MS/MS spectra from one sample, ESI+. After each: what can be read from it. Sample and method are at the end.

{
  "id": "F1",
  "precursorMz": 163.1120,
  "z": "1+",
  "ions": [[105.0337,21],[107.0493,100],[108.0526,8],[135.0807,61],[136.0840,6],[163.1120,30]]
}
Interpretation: Fragment formulas: 135.0807 C9H11O+, 107.0493 C7H7O+, 105.0337 C7H5O+. Composition C11H15O+; not identified further. Confidence 1.00. Retention time: 228 s.
Ranked candidates for C11H16O2 [M+H-H2O]+: 1-(4-ethoxyphenyl)propan-1-ol, CCOc1ccc(C(O)CC)cc1 (0.18); none of these (0.82)

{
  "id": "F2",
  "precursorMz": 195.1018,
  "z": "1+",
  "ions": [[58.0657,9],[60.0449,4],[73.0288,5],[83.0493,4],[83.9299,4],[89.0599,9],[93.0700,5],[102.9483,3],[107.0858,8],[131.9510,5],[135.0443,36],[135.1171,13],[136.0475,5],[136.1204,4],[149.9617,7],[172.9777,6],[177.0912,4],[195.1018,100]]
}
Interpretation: Composition C11H15O3+; not identified further. Confidence 0.98. Retention time: 228 s.

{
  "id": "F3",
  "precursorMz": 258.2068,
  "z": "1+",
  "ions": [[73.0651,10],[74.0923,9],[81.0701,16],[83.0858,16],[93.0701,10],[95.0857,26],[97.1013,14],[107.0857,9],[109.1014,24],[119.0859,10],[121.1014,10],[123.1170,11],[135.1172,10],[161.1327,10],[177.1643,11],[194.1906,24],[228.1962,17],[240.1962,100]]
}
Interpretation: Fragments: 240.1962 C14H26NO2+, 194.1906 C13H24N+, 109.1014 C8H13+, 95.0857 C7H11+. Ion C14H28NO3+, likely [M+H]+ of C14H27NO3; structure open. Confidence 0.93. Retention time: 236 s.
Ranked candidates for C14H27NO3 [M+H]+: 14-amino-14-oxotetradecanoic acid, NC(=O)CCCCCCCCCCCCC(=O)O (in silico) (0.12); 14-amino-7-oxotetradecanoic acid, NCCCCCCCC(=O)CCCCCC(=O)O (0.06); none of these (0.82)

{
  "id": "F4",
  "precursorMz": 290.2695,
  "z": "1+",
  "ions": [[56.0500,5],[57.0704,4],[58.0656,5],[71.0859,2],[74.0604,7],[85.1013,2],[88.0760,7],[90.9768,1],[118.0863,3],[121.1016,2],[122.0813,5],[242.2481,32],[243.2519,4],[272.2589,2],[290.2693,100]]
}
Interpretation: Fragments: 242.2481 C15H32NO+, 74.0604 C3H8NO+. Composition C16H36NO3+; not identified further. Confidence 0.99. Retention time: 249 s.

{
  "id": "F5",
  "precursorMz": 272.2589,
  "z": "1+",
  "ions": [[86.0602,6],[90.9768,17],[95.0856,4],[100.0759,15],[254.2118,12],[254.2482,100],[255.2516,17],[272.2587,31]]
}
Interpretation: Main product ions: 254.2482 C16H32NO+, 100.0759 C5H10NO+. Ion C16H34NO2+, likely [M+H]+ of C16H33NO2; structure open. Confidence 0.75. Retention time: 252 s.
Ranked candidates for C16H33NO2 [M+H]+: CCCCCCCCCCCCN1CCOC(O)C1 (in silico) (0.11); none of these (0.89)

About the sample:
Species: Mus musculus
Mass spectrometer: Q Exactive
Material: feces
Method: C18 positive mode DDA Q Exactive
Title: Maternal Infant Mouse Antibiotics
